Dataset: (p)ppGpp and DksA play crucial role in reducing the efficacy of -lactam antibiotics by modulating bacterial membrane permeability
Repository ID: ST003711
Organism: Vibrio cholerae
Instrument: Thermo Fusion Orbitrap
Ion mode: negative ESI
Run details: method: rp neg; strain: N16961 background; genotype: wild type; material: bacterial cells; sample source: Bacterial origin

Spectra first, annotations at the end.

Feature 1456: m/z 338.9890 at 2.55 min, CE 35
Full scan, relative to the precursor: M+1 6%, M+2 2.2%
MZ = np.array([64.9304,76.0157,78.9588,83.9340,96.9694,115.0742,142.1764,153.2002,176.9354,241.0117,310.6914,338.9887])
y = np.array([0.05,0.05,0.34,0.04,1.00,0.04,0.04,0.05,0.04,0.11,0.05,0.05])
ion = ["","","O3P-","","H2O4P-","","","","","C6H10O8P-","","C6H13O12P2- precursor"]
Feature 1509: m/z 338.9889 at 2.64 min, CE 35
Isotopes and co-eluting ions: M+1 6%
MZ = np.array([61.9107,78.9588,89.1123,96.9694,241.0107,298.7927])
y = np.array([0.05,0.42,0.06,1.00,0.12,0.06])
ion = ["","O3P-","","H2O4P-","C6H10O8P-",""]
Feature 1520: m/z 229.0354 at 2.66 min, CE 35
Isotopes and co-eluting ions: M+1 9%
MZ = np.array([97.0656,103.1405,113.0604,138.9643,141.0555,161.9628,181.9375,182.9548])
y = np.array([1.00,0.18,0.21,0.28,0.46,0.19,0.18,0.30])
ion = ["C6H9O-","","C6H9O2-","","C7H9O3-","","",""]
Feature 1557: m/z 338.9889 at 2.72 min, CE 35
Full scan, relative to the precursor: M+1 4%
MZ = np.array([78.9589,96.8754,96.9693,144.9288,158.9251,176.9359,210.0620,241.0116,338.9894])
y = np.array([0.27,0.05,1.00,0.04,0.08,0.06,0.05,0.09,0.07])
ion = ["O3P-","","H2O4P-","","","","","C6H10O8P-","C6H13O12P2- precursor"]
Feature 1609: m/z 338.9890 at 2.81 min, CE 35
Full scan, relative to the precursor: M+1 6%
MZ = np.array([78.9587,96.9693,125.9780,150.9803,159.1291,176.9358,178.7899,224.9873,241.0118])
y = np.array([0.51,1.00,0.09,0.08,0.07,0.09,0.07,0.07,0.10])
ion = ["O3P-","H2O4P-","","C3H4O5P-","","","","","C6H10O8P-"]
Feature 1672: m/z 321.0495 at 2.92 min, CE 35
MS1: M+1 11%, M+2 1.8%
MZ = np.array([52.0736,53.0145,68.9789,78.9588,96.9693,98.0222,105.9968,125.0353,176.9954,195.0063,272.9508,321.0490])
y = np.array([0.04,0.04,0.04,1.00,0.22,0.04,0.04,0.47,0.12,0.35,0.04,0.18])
ion = ["","","","O3P- metaphosphate","H2O4P- dihydrogen phosphate","","","C5H5N2O2- (*n1cc(C)c(O)nc1=O)","C5H6O5P-","C5H8O6P- (*C1CC(O)C(COP(=O)(O)O)O1)","","C10H14N2O8P- precursor"]
Feature 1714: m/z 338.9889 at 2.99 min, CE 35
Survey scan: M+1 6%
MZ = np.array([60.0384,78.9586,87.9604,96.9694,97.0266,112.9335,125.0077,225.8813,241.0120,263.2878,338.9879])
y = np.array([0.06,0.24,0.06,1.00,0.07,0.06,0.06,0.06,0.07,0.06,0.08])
ion = ["","O3P-","","H2O4P-","","","","","C6H10O8P-","","C6H13O12P2- precursor"]
Feature 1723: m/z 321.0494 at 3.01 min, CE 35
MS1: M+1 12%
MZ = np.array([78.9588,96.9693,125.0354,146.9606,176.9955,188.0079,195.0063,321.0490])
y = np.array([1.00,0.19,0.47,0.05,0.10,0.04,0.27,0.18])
ion = ["O3P- metaphosphate","H2O4P- dihydrogen phosphate","C5H5N2O2- (*n1cc(C)c(O)nc1=O)","","C5H6O5P-","","C5H8O6P- (*C1CC(O)C(COP(=O)(O)O)O1)","C10H14N2O8P- precursor"]
Feature 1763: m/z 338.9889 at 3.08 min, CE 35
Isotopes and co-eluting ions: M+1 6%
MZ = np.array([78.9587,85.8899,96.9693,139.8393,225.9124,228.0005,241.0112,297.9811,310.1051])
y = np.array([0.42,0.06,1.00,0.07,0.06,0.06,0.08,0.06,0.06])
ion = ["O3P-","","H2O4P-","","","","C6H10O8P-","",""]
Feature 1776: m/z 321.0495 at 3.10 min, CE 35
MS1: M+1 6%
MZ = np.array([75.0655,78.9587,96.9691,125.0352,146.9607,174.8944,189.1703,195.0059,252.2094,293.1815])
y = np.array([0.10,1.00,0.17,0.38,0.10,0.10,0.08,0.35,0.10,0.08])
ion = ["","O3P- metaphosphate","H2O4P- dihydrogen phosphate","C5H5N2O2- (*n1cc(C)c(O)nc1=O)","C2N2O4P-","","","C5H8O6P- (*C1CC(O)C(COP(=O)(O)O)O1)","",""]
Feature 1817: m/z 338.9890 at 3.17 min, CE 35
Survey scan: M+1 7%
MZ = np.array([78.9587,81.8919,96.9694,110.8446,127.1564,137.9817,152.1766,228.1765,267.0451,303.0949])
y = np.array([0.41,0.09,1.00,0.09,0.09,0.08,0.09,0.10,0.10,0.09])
ion = ["O3P-","","H2O4P-","","","","","","",""]
Feature 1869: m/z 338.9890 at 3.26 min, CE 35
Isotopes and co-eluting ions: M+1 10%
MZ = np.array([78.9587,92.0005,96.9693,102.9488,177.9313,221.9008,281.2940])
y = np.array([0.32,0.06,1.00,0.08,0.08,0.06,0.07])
ion = ["O3P-","","H2O4P-","","","",""]
Feature 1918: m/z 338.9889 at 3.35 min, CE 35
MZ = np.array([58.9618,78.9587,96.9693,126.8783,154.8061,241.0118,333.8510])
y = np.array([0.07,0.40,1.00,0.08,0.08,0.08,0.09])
ion = ["","O3P-","H2O4P-","","","C6H10O8P-",""]
Feature 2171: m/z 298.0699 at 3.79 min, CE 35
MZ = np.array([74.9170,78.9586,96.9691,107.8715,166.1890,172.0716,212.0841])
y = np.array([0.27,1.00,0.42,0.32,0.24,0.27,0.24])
ion = ["","O3P-","H2O4P-","","","",""]
Feature 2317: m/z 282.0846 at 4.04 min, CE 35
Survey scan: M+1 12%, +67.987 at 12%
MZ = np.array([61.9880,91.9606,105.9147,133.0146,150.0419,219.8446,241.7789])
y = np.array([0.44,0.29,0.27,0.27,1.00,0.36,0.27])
ion = ["","","","","C5H4N5O-","",""]
Feature 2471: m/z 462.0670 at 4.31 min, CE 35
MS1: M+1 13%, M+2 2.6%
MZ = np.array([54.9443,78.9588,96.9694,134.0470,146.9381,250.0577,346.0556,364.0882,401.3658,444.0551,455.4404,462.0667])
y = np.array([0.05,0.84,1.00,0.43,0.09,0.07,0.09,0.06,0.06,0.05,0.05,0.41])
ion = ["","O3P- metaphosphate","H2O4P- dihydrogen phosphate","C5H4N5- deprotonated adenine","","C9H8N5O4- (*n1cnc2c(NC(CC(=O)O)C(=O)O)ncnc21)","C10H13N5O7P- (*Nc1ncnc2c1ncn2C1OC(COP(=O)(O)O)C(O)C1O)","","","C14H15N5O10P-","","C14H17N5O11P- precursor"]
Feature 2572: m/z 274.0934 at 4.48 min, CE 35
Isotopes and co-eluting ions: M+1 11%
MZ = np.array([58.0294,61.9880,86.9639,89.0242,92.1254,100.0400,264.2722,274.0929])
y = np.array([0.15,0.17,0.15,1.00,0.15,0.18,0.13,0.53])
ion = ["C2H4NO-","","","C3H5O3-","","C4H6NO2-","","C11H16NO7- precursor"]
Feature 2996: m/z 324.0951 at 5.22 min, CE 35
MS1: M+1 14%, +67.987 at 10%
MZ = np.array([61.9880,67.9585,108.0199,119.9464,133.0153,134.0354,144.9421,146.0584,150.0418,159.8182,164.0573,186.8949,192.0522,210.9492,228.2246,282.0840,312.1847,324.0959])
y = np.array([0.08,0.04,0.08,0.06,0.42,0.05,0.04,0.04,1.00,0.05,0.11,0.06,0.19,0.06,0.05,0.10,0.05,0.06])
ion = ["","","C4H2N3O-","","","C6H4N3O-","","","C5H4N5O-","","","","C7H6N5O2-","","","C10H12N5O5-","","C12H14N5O6- precursor"]

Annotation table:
1456 (338.9890): Likely formula C6H14O12P2 ([M-H]-, ion C6H13O12P2-). Likely class: Organooxygen compounds.
Chance of each structure for C6H14O12P2 [M-H]-: Fosfructose, O=P(O)(O)OCC1OC(O)(COP(=O)(O)O)C(O)C1O 0.30; 1,6-di-O-phosphono-fructose, O=C(COP(=O)(O)O)C(O)C(O)C(O)COP(=O)(O)O 0.14; Fructose 2,6-bisphosphate, O=P(O)(O)OCC1OC(CO)(OP(=O)(O)O)C(O)C1O 0.13; something else 0.43
1509 (338.9889): Likely formula C6H14O12P2 ([M-H]-, ion C6H13O12P2-). Likely class: Organooxygen compounds.
Chance of each structure for C6H14O12P2 [M-H]-: Fosfructose, O=P(O)(O)OCC1OC(O)(COP(=O)(O)O)C(O)C1O 0.30; 1,6-di-O-phosphono-fructose, O=C(COP(=O)(O)O)C(O)C(O)C(O)COP(=O)(O)O 0.14; Fructose 2,6-bisphosphate, O=P(O)(O)OCC1OC(CO)(OP(=O)(O)O)C(O)C1O 0.13; something else 0.43
1520 (229.0354): Likely formula C9H10O7 ([M-H]-, ion C9H9O7-). Confidence 0.94.
Chance of each structure for C9H10O7 [M-H]-: O=C(O)C=C1CC(=O)OC1(O)CCC(=O)O 0.11; 3-(3-carboxypropanoyl)-5-oxooxolane-2-carboxylic acid, O=C(O)CCC(=O)C1CC(=O)OC1C(=O)O 0.07; something else 0.82
1557 (338.9889): Likely formula C6H14O12P2 ([M-H]-, ion C6H13O12P2-). Likely class: Organooxygen compounds. Confidence 0.99.
Chance of each structure for C6H14O12P2 [M-H]-: Fosfructose, O=P(O)(O)OCC1OC(O)(COP(=O)(O)O)C(O)C1O 0.30; 1,6-di-O-phosphono-fructose, O=C(COP(=O)(O)O)C(O)C(O)C(O)COP(=O)(O)O 0.14; Fructose 2,6-bisphosphate, O=P(O)(O)OCC1OC(CO)(OP(=O)(O)O)C(O)C1O 0.13; something else 0.43
1609 (338.9890): Likely formula C6H14O12P2 ([M-H]-, ion C6H13O12P2-). Likely class: Organooxygen compounds. Confidence 0.98.
Chance of each structure for C6H14O12P2 [M-H]-: Fosfructose, O=P(O)(O)OCC1OC(O)(COP(=O)(O)O)C(O)C1O 0.30; 1,6-di-O-phosphono-fructose, O=C(COP(=O)(O)O)C(O)C(O)C(O)COP(=O)(O)O 0.14; Fructose 2,6-bisphosphate, O=P(O)(O)OCC1OC(CO)(OP(=O)(O)O)C(O)C1O 0.13; something else 0.43
1672 (321.0495): Level 2: Thymidine 5'-monophosphate | C10H15N2O8P | [M-H]- | Cc1cn(C2CC(O)C(COP(=O)(O)O)O2)c(=O)nc1O
1714 (338.9889): Likely formula C6H14O12P2 ([M-H]-, ion C6H13O12P2-). Likely class: Organooxygen compounds. Confidence 0.95.
Chance of each structure for C6H14O12P2 [M-H]-: Fosfructose, O=P(O)(O)OCC1OC(O)(COP(=O)(O)O)C(O)C1O 0.30; 1,6-di-O-phosphono-fructose, O=C(COP(=O)(O)O)C(O)C(O)C(O)COP(=O)(O)O 0.14; Fructose 2,6-bisphosphate, O=P(O)(O)OCC1OC(CO)(OP(=O)(O)O)C(O)C1O 0.13; something else 0.43
1723 (321.0494): Level 2: Thymidine 5'-monophosphate | C10H15N2O8P | [M-H]- | Cc1cn(C2CC(O)C(COP(=O)(O)O)O2)c(=O)nc1O. (Nucleosides, nucleotides, and analogues > Pyrimidine nucleotides)
1763 (338.9889): Likely formula C6H14O12P2 ([M-H]-, ion C6H13O12P2-). Confidence 0.96.
Chance of each structure for C6H14O12P2 [M-H]-: Fosfructose, O=P(O)(O)OCC1OC(O)(COP(=O)(O)O)C(O)C1O 0.30; 1,6-di-O-phosphono-fructose, O=C(COP(=O)(O)O)C(O)C(O)C(O)COP(=O)(O)O 0.14; Fructose 2,6-bisphosphate, O=P(O)(O)OCC1OC(CO)(OP(=O)(O)O)C(O)C1O 0.13; something else 0.43
1776 (321.0495): Thymidine 5'-monophosphate, C10H15N2O8P, [M-H]-, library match (level 2). SMILES Cc1cn(C2CC(O)C(COP(=O)(O)O)O2)c(=O)nc1O. Belongs to Nucleosides, nucleotides, and analogues / Pyrimidine nucleotides.
1817 (338.9890): Likely formula C6H14O12P2 ([M-H]-, ion C6H13O12P2-).
Chance of each structure for C6H14O12P2 [M-H]-: Fosfructose, O=P(O)(O)OCC1OC(O)(COP(=O)(O)O)C(O)C1O 0.30; Fructose 2,6-bisphosphate, O=P(O)(O)OCC1OC(CO)(OP(=O)(O)O)C(O)C1O 0.12; 1,6-di-O-phosphono-fructose, O=C(COP(=O)(O)O)C(O)C(O)C(O)COP(=O)(O)O 0.10; Glucose-1,6-diphosphate, O=P(O)(O)OCC1OC(OP(=O)(O)O)C(O)C(O)C1O 0.10; something else 0.38
1869 (338.9890): Likely formula C6H14O12P2 ([M-H]-, ion C6H13O12P2-).
Chance of each structure for C6H14O12P2 [M-H]-: Fosfructose, O=P(O)(O)OCC1OC(O)(COP(=O)(O)O)C(O)C1O 0.30; 1,6-di-O-phosphono-fructose, O=C(COP(=O)(O)O)C(O)C(O)C(O)COP(=O)(O)O 0.14; Fructose 2,6-bisphosphate, O=P(O)(O)OCC1OC(CO)(OP(=O)(O)O)C(O)C1O 0.13; something else 0.43
1918 (338.9889): Likely formula C6H14O12P2 ([M-H]-, ion C6H13O12P2-). Likely class: Organooxygen compounds.
Chance of each structure for C6H14O12P2 [M-H]-: Fosfructose, O=P(O)(O)OCC1OC(O)(COP(=O)(O)O)C(O)C1O 0.30; 1,6-di-O-phosphono-fructose, O=C(COP(=O)(O)O)C(O)C(O)C(O)COP(=O)(O)O 0.14; Fructose 2,6-bisphosphate, O=P(O)(O)OCC1OC(CO)(OP(=O)(O)O)C(O)C1O 0.13; something else 0.43
2171 (298.0699): Likely formula C9H18NO8P ([M-H]-, ion C9H17NO8P-). Confidence 0.95.
Chance of each structure for C9H18NO8P [M-H]-: Phosphopantothenic acid, CC(C)(COP(=O)(O)O)C(O)C(=O)NCCC(=O)O 0.42; something else 0.58
2317 (282.0846): Ion formula C10H12N5O5-; adduct and structure open. Confidence 0.99.
2471 (462.0670): C14H18N5O11P, seen as [M-H]-; assigned to N(6)-(1,2-dicarboxyethyl)-AMP, O=C(O)CC(Nc1ncnc2c1ncn2C1OC(COP(=O)(O)O)C(O)C1O)C(=O)O.
Chance of each structure for C14H18N5O11P [M-H]-: N(6)-(1,2-dicarboxyethyl)-AMP, O=C(O)CC(Nc1ncnc2c1ncn2C1OC(COP(=O)(O)O)C(O)C1O)C(=O)O 0.92; something else 0.08
2572 (274.0934): Ion formula C11H16NO7-; adduct and structure open. Confidence 1.00.
2996 (324.0951): Ion formula C12H14N5O6-; adduct and structure open.
